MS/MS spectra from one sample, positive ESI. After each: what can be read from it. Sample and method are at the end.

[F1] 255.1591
strong (>30%): 219.1380 [C14H19O2+ (loss of 2 H2O)] 237.1484 [C14H21O3+ (loss of H2O)]
medium (5-30%): 57.0703 [C4H9+ (loss of C10H14O4)] 137.0960 [C9H13O+ (loss of C5H10O3)] 143.0339 [C6H7O4+ (loss of C8H16)] 153.0907 [C9H13O2+ (loss of C5H10O2)] 181.0859 [C10H13O3+ (loss of C4H10O)] 195.1015 [C11H15O3+ (loss of C3H8O)] 199.0963 [C10H15O4+ (loss of C4H8)] 255.1589 [C14H23O4+ (precursor)]
weak (<5%): 69.0702 83.0854 109.1012 111.0805 119.0856 122.0727 123.0440 135.0802 157.0864 [C8H13O3+ (loss of C6H10O)] 163.0751
Call: Ion C14H23O4+, likely [M+H]+ of C14H22O4; structure open. RT 4.3 min.
Candidates for C14H22O4 [M+H]+, with the chance of each: CC(C)CCC(=O)C1=C(O)C(CC(C)C)OC1=O: 0.11; CC(C)CCC1OC(=O)C(C(=O)CC(C)C)=C1O: 0.10; something else: 0.79

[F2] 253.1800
strong (>30%): 179.1067 [C11H15O2+ (loss of C4H10O)] 197.1175 [C11H17O3+ (loss of C4H8)] 253.1806 [C15H25O3+ (precursor)]
medium (5-30%): 57.0705 [C4H9+ (loss of C11H16O3)] 73.0651 [C4H9O+ (loss of C11H16O2)] 80.0440 81.9029 95.0857 [C7H11+ (loss of C8H14O3)] 97.0651 [C6H9O+ (loss of C9H16O2)] 97.9580 123.0440 [C7H7O2+ (loss of C8H18O)] 123.1169 [C9H15+ (loss of C6H10O3)] 134.1316 151.1118 [C10H15O+ (loss of C5H10O2)] 165.1273 [C11H17O+ (loss of C4H8O2)] 181.1216 [C11H17O2+ (loss of C4H8O)] 235.1686 [C15H23O2+ (loss of H2O)]
Call: Ion C15H25O3+, likely [M+H]+ of C15H24O3; structure open. RT 4.3 min.
Candidates for C15H24O3 [M+H]+, with the chance of each: CC1(OO)C=C(C(C)(C)C)C(=O)C(C(C)(C)C)=C1: 0.25; something else: 0.75

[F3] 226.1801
strong (>30%): 81.0700 [C6H9+ (loss of C7H15NO2)] 83.0856 [C6H11+ (loss of C7H13NO2)] 163.1480 [C12H19+ (loss of CH5NO2)] 180.1745 [C12H22N+ (loss of CH2O2)] 226.1800 [C13H24NO2+ (precursor)]
medium (5-30%): 55.0547 [C4H7+ (loss of C9H17NO2)] 57.0703 [C4H9+ (loss of C9H15NO2)] 67.0546 [C5H7+ (loss of C8H17NO2)] 69.0702 [C5H9+ (loss of C8H15NO2)] 79.0544 [C6H7+ (loss of C7H17NO2)] 93.0699 [C7H9+ (loss of C6H15NO2)] 95.0855 [C7H11+ (loss of C6H13NO2)] 97.0648 [C6H9O+ (loss of C7H15NO)] 97.1012 [C7H13+ (loss of C6H11NO2)] 107.0855 [C8H11+ (loss of C5H13NO2)] 111.0804 [C7H11O+ (loss of C6H13NO)] 121.1011 [C9H13+ (loss of C4H11NO2)] 124.1119 [C8H14N+ (loss of C5H10O2)] 173.1324 181.1585 [C12H21O+ (loss of CH3NO)] 198.1851 208.1694
Call: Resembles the [M+H-H2O]+ spectrum of FA 13:1;O2 (m/z 227.1642); the precursor differs by +HN -O. Ion formula C13H24NO2+. Reads as O replaced by NH (such as acid to amide). Treat the relationship as a lead only. RT 4.3 min.

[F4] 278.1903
strong (>30%): 91.0542 [C7H7+ benzyl/tropylium] 105.0699 [C8H9+ (loss of C12H15N)] 117.0698 [C9H9+ (loss of C11H15N)] 233.1325 [C18H17+ (loss of C2H7N)] 278.1903 [C20H24N+ (precursor)]
medium (5-30%): 84.0809 [C5H10N+ (loss of C15H14)] 155.0855 [C12H11+ (loss of C8H13N)] 191.0854 [C15H11+ (loss of C5H13N)] 205.1011 [C16H13+ from *C=C1c2ccccc2CCc2ccccc21] 218.1090 [C17H14+•]
weak (<5%): 58.0656 [C3H8N+ dimethyliminium] 129.0698 [C10H9+ (loss of C10H15N)] 141.0697 [C11H9+ (loss of C9H15N)] 178.0775 179.0854 [C14H11+ (loss of C6H13N)] 193.1012 [C15H13+ (loss of C5H11N)] 203.0851 204.0937 207.1165 [C16H15+ from *C=C1c2ccccc2CCc2ccccc21]
Call: Putatively Amitriptyline (C20H23N, [M+H]+): CN(C)CCC=C1c2ccccc2CCc2ccccc21. Belongs to Dibenzocycloheptenes. RT 4.4 min.

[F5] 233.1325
strong (>30%): 91.0542 [C7H7+ (loss of C11H10)] 217.1589 233.1328 [C18H17+ (precursor)]
medium (5-30%): 57.0703 [C4H9+ (loss of C14H8)] 105.0699 [C8H9+ (loss of C10H8)] 117.0698 [C9H9+ (loss of C9H8)] 155.0859 [C12H11+ (loss of C6H6)] 191.0856 [C15H11+ (loss of C3H6)] 205.1011 [C16H13+ (loss of C2H4)] 218.1089 [C17H14+•]
weak (<5%): 161.0956 178.0769 203.0852 [C16H11+ (loss of C2H6)] 204.0933 231.1173
Call: Ion formula C18H17+; adduct and structure open. RT 4.4 min.
Candidates, with the chance of each: C=CC=C1c2ccccc2CCc2ccccc21 as [M+H]+: 0.11; OCCC=C1c2ccccc2CCc2ccccc21 as [M+H-H2O]+: 0.03; something else: 0.86

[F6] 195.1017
strong (>30%): 135.0804 [C9H11O+ (loss of C2H4O2)] 149.0962 [C10H13O+ (loss of CH2O2)] 177.0910 [C11H13O2+ (loss of H2O)] 195.1015 [C11H15O3+ (precursor)]
medium (5-30%): 58.0656 91.0543 [C7H7+ (loss of C4H8O3)] 107.0856 [C8H11+ (loss of C3H4O3)] 109.0649 [C7H9O+ (loss of C4H6O2)] 117.0695 [C9H9+ (loss of C2H6O3)] 119.0856 [C9H11+ (loss of C2H4O3)] 121.0649 [C8H9O+ (loss of C3H6O2)] 135.0442 [C8H7O2+ (loss of C3H8O)] 136.0475 137.0599 [C8H9O2+ (loss of C3H6O)] 153.0911 [C9H13O2+ (loss of C2H2O)] 162.0679 163.0756 [C10H11O2+ (loss of CH4O)] 167.1068 [C10H15O2+ (loss of CO)]
weak (<5%): 107.0492 [C7H7O+ (loss of C4H8O2)] 134.0723 155.0704 [C8H11O3+ (loss of C3H4)] 159.0805 [C11H11O+ (loss of 2 H2O)]
Call: Ion C11H15O3+, likely [M+H]+ of C11H14O3; structure open. RT 4.5 min.

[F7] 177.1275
strong (>30%): 119.0856 [C9H11+ (loss of C3H6O)] 135.0804 [C9H11O+ (loss of C3H6)] 137.0962 [C9H13O+ (loss of C3H4)] 149.0961 [C10H13O+ (loss of C2H4)] 177.1274 [C12H17O+ (precursor)]
medium (5-30%): 91.0543 [C7H7+ (loss of C5H10O)] 107.0856 [C8H11+ (loss of C4H6O)] 109.0648 [C7H9O+ (loss of C5H8)] 117.0700 [C9H9+ (loss of C3H8O)] 121.0649 [C8H9O+ (loss of C4H8)] 121.1012 [C9H13+ (loss of C3H4O)] 131.0856 [C10H11+ (loss of C2H6O)] 147.0916
weak (<5%): 69.0704 79.0546 93.0700 [C7H9+ (loss of C5H8O)] 105.0699 [C8H9+ (loss of C4H8O)] 123.0807 133.1007 148.0882 149.1325 [C11H17+ (loss of CO)] 159.1169 [C12H15+ (loss of H2O)]
Call: Ion formula C12H17O+; adduct and structure open. Likely class: Phenol ethers. RT 4.5 min.

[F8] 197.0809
strong (>30%): 133.0648 [C9H9O+ (loss of CH2O2 + H2O)] 197.0808 [C10H13O4+ (precursor)]
medium (5-30%): 59.0496 [C3H7O+ (loss of C7H6O3)] 79.0544 [C6H7+ (loss of C4H6O4)] 81.0700 [C6H9+ (loss of C4H4O4)] 95.0857 [C7H11+ (loss of C3H2O4)] 105.0699 [C8H9+ (loss of C2H4O4)] 107.0855 [C8H11+ (loss of C2H2O4)] 109.0649 [C7H9O+ (loss of C3H4O3)] 111.0442 [C6H7O2+ (loss of C4H6O2)] 123.0803 [C8H11O+ (loss of C2H2O3)] 137.0597 [C8H9O2+ (loss of C2H4O2)] 151.0755 [C9H11O2+ (loss of CH2O2)] 179.0704 [C10H11O3+ (loss of H2O)]
weak (<5%): 57.0704 [C4H9+ (loss of C6H4O4)] 67.0546 [C5H7+ (loss of C5H6O4)] 113.9636 125.0968 [C8H13O+ (loss of C2O3)] 135.0804 [C9H11O+ (loss of CH2O3)] 139.0384 [C7H7O3+ (loss of C3H6O)] 161.0592 [C10H9O2+ (loss of 2 H2O)] 163.0394 [C9H7O3+ (loss of CH6O)]
Call: Ion formula C10H13O4+; adduct and structure open. RT 4.6 min.

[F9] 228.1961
strong (>30%): 81.0701 [C6H9+ (loss of C7H17NO2)] 83.0857 [C6H11+ (loss of C7H15NO2)] 95.0856 [C7H11+ (loss of C6H15NO2)] 109.1014 [C8H13+ (loss of C5H13NO2)] 175.1480 [C13H19+ (loss of 2 H2O + NH3)] 193.1587 [C13H21O+ (loss of H2O + NH3)]
medium (5-30%): 55.0548 [C4H7+ (loss of C9H19NO2)] 67.0546 [C5H7+ (loss of C8H19NO2)] 69.0703 [C5H9+ (loss of C8H17NO2)] 93.0704 [C7H9+ (loss of C6H17NO2)] 97.0645 [C6H9O+ (loss of C7H17NO)] 97.1013 [C7H13+ (loss of C6H13NO2)] 111.0802 [C7H11O+ (loss of C6H15NO)] 119.0856 [C9H11+ (loss of C4H15NO2)] 123.1162 [C9H15+ (loss of C4H11NO2)] 133.1009 [C10H13+ (loss of C3H13NO2)] 135.1167 [C10H15+ (loss of C3H11NO2)] 147.1172 [C11H15+ (loss of C2H11NO2)] 149.1334 [C11H17+ (loss of C2H9NO2)] 168.1024 210.1856 [C13H24NO+ (loss of H2O)] 228.1951 [C13H26NO2+ (precursor)]
Call: Ion formula C13H26NO2+; adduct and structure open. Likely class: Fatty Acyls. RT 4.6 min.

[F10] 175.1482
strong (>30%): 133.1011 [C10H13+ (loss of C3H6)] 175.1481 [C13H19+ (precursor)]
medium (5-30%): 81.0701 [C6H9+ (loss of C7H10)] 91.0545 [C7H7+ (loss of C6H12)] 93.0698 [C7H9+ (loss of C6H10)] 95.0855 [C7H11+ (loss of C6H8)] 105.0700 [C8H9+ (loss of C5H10)] 119.0856 [C9H11+ (loss of C4H8)] 147.1170 [C11H15+ (loss of C2H4)]
weak (<5%): 57.0704 [C4H9+ (loss of C9H10)] 65.9231 67.0546 [C5H7+ (loss of C8H12)] 69.0701 [C5H9+ (loss of C8H10)] 79.0544 [C6H7+ (loss of C7H12)] 107.0856 [C8H11+ (loss of C5H8)] 151.9382
Call: Ion formula C13H19+; adduct and structure open. May be an in-source fragment. RT 4.7 min.

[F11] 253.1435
strong (>30%): 57.0704 [C4H9+ (loss of C10H12O4)] 197.0803 [C10H13O4+ (loss of C4H8)] 253.1441 [C14H21O4+ (precursor)]
medium (5-30%): 85.9762 95.0127 [C5H3O2+ (loss of C9H18O2)] 97.0650 [C6H9O+ (loss of C8H12O3)] 107.0856 [C8H11+ (loss of C6H10O4)] 151.0750 [C9H11O2+ (loss of C5H10O2)] 169.0859 [C9H13O3+ (loss of C5H8O)] 179.0706 [C10H11O3+ (loss of C4H10O)] 235.1325 [C14H19O3+ (loss of H2O)]
weak (<5%): 67.0547 [C5H7+ (loss of C9H14O4)] 69.0705 [C5H9+ (loss of C9H12O4)] 95.0856 [C7H11+ (loss of C7H10O4)] 120.9685
Call: Ion C14H21O4+, likely [M+H]+ of C14H20O4; structure open. RT 4.7 min.
Candidates for C14H20O4 [M+H]+, with the chance of each: CC1=C(O)C(C)(C)C(=O)C(C(=O)CC(C)C)=C1O: 0.36; CCC(C)C(=O)C1=C(O)C(C)=C(O)C(C)(C)C1=O: 0.12; 3,6-ditert-butylcyclohexane-1,2,4,5-tetrone, CC(C)(C)C1C(=O)C(=O)C(C(C)(C)C)C(=O)C1=O: 0.07; CC(C)(C)C1=C(O)C(=O)C2(C(C)(C)C)OC2C1=O: 0.05; CC(C)(C)C(=O)C=C1OC(=O)C(C(C)(C)C)=C1O (in silico): 0.03; something else: 0.37

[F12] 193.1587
strong (>30%): 81.0701 [C6H9+ (loss of C7H12O)] 95.0856 [C7H11+ (loss of C6H10O)] 175.1481 [C13H19+ (loss of H2O)] 193.1587 [C13H21O+ (precursor)]
medium (5-30%): 67.0546 [C5H7+ (loss of C8H14O)] 71.0496 [C4H7O+ (loss of C9H14)] 79.0545 [C6H7+ (loss of C7H14O)] 85.0651 [C5H9O+ (loss of C8H12)] 91.0542 [C7H7+ (loss of C6H14O)] 93.0701 [C7H9+ (loss of C6H12O)] 105.0701 [C8H9+ (loss of C5H12O)] 107.0857 [C8H11+ (loss of C5H10O)] 109.1013 [C8H13+ (loss of C5H8O)] 111.0805 [C7H11O+ (loss of C6H10)] 119.0856 [C9H11+ (loss of C4H10O)] 121.1010 [C9H13+ (loss of C4H8O)] 123.0801 [C8H11O+ (loss of C5H10)] 133.1012 [C10H13+ (loss of C3H8O)] 135.1170 [C10H15+ (loss of C3H6O)] 137.0964 [C9H13O+ (loss of C4H8)] 147.1166 [C11H15+ (loss of C2H6O)] 149.1325 [C11H17+ (loss of C2H4O)]
Call: Ion formula C13H21O+; adduct and structure open. RT 4.7 min.

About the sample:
Source given for the study: environmental samples
MS platform: Q Exactive
Preparation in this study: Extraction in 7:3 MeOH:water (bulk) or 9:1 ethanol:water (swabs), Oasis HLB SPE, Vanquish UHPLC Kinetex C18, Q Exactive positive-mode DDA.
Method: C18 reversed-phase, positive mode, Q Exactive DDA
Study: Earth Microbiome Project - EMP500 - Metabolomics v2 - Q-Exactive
